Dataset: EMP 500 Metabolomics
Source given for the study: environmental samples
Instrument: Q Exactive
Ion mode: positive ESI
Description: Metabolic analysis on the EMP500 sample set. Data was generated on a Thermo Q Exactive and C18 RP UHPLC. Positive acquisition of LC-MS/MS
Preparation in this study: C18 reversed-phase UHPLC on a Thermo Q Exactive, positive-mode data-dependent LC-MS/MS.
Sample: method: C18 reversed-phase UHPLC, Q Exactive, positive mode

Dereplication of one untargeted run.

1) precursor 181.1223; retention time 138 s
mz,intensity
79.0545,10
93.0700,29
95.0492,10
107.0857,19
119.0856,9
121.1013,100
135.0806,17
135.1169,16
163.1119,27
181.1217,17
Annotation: Ion formula C11H17O2+; adduct and structure open.
Peak assignments: m/z 181.1217 C11H17O2+ precursor; m/z 163.1119 C11H15O+ (loss of H2O); m/z 135.0806 C9H11O+ (loss of C2H6O); m/z 119.0856 C9H11+ (loss of C2H6O2); m/z 107.0857 C8H11+ (loss of C3H6O2); m/z 95.0492 C6H7O+ (loss of C5H10O); m/z 93.0700 C7H9+ (loss of C4H8O2); m/z 79.0545 C6H7+

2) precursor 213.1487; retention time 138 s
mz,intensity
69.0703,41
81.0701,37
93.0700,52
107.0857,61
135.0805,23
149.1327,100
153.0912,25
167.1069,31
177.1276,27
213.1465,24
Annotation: Ion formula C12H21O3+; adduct and structure open.
Peak assignments: m/z 213.1465 C12H21O3+ precursor; m/z 177.1276 C12H17O+ (loss of 2 H2O); m/z 167.1069 C10H15O2+ (loss of C2H6O); m/z 153.0912 C9H13O2+ (loss of C3H8O); m/z 149.1327 C11H17+ (loss of CH2O2 + H2O); m/z 135.0805 C9H11O+ (loss of C3H10O2); m/z 107.0857 C8H11+; m/z 93.0700 C7H9+; m/z 81.0701 C6H9+; m/z 69.0703 C5H9+

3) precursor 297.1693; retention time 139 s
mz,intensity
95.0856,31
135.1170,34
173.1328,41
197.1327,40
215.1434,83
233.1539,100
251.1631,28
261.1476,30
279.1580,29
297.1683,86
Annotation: Likely formula C16H24O5 ([M+H]+, ion C16H25O5+).
Ranked candidates for C16H24O5 [M+H]+: Asperolide C, CC1(C(=O)O)CCCC2(C)C3CC(=O)OC3(CO)CCC12 (0.06); C=C1C(O)CC2C(C)(C(=O)O)CCCC2(C)C1CC(=O)O (0.05); something else (0.89)
Peak assignments: m/z 297.1683 C16H25O5+ precursor; m/z 261.1476 C16H21O3+ (loss of 2 H2O); m/z 233.1539 C15H21O2+ (loss of CH2O2 + H2O); m/z 215.1434 C15H19O+ (loss of CH6O4); m/z 197.1327 C15H17+; m/z 95.0856 C7H11+

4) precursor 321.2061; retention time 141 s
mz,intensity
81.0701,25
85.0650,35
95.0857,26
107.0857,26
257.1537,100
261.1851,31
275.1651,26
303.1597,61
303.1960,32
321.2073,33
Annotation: Ion formula C19H29O4+; adduct and structure open.
Peak assignments: m/z 321.2073 C19H29O4+ precursor; m/z 303.1960 C19H27O3+ (loss of H2O); m/z 275.1651 C17H23O3+ (loss of C2H6O); m/z 261.1851 C17H25O2+ (loss of C2H4O2); m/z 257.1537 C17H21O2+ (loss of C2H8O2); m/z 107.0857 C8H11+; m/z 95.0857 C7H11+; m/z 85.0650 C5H9O+; m/z 81.0701 C6H9+

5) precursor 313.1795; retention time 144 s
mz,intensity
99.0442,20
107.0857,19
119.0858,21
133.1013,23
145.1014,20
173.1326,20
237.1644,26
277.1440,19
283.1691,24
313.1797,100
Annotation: Ion formula C20H25O3+; adduct and structure open.
Peak assignments: m/z 313.1797 C20H25O3+ precursor; m/z 283.1691 C19H23O2+ (loss of CH2O); m/z 237.1644 C18H21+ (loss of C2H4O3); m/z 119.0858 C9H11+; m/z 107.0857 C8H11+; m/z 99.0442 C5H7O2+

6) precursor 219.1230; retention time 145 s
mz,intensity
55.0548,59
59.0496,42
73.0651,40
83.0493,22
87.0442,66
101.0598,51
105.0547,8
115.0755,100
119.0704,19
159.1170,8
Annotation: Likely formula C10H18O5 ([M+H]+, ion C10H19O5+).
Ranked candidates for C10H18O5 [M+H]+: 3-(3-hydroxypentanoyloxy)pentanoic acid, CCC(O)CC(=O)OC(CC)CC(=O)O (0.08); methyl 3-(3-hydroxybutanoyloxy)pentanoate, CCC(CC(=O)OC)OC(=O)CC(C)O (0.07); 3-(3-hydroxyhexanoyloxy)butanoic acid, CCCC(O)CC(=O)OC(C)CC(=O)O (0.06); something else (0.79)
Peak assignments: m/z 119.0704 C5H11O3+; m/z 115.0755 C6H11O2+; m/z 105.0547 C4H9O3+; m/z 101.0598 C5H9O2+; m/z 87.0442 C4H7O2+; m/z 83.0493 C5H7O+; m/z 73.0651 C4H9O+; m/z 59.0496 C3H7O+; m/z 55.0548 C4H7+

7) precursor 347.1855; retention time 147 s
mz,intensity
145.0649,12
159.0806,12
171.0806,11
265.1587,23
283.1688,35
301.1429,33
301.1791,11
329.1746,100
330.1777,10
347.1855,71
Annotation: Ion formula C20H27O5+; adduct and structure open.
Peak assignments: m/z 347.1855 C20H27O5+ precursor; m/z 329.1746 C20H25O4+ (loss of H2O); m/z 301.1791 C19H25O3+ (loss of CH2O2); m/z 301.1429 C18H21O4+ (loss of C2H6O); m/z 283.1688 C19H23O2+ (loss of CH2O2 + H2O); m/z 265.1587 C19H21O+ (loss of CH6O4); m/z 171.0806 C12H11O+; m/z 159.0806 C11H11O+; m/z 145.0649 C10H9O+

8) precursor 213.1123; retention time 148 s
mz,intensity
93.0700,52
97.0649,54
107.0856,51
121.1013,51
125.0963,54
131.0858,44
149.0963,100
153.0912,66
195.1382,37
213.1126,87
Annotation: Ion formula C11H17O4+; adduct and structure open.
Peak assignments: m/z 213.1126 C11H17O4+ precursor; m/z 153.0912 C9H13O2+ (loss of C2H4O2); m/z 125.0963 C8H13O+ (loss of C3H4O3); m/z 107.0856 C8H11+; m/z 97.0649 C6H9O+; m/z 93.0700 C7H9+
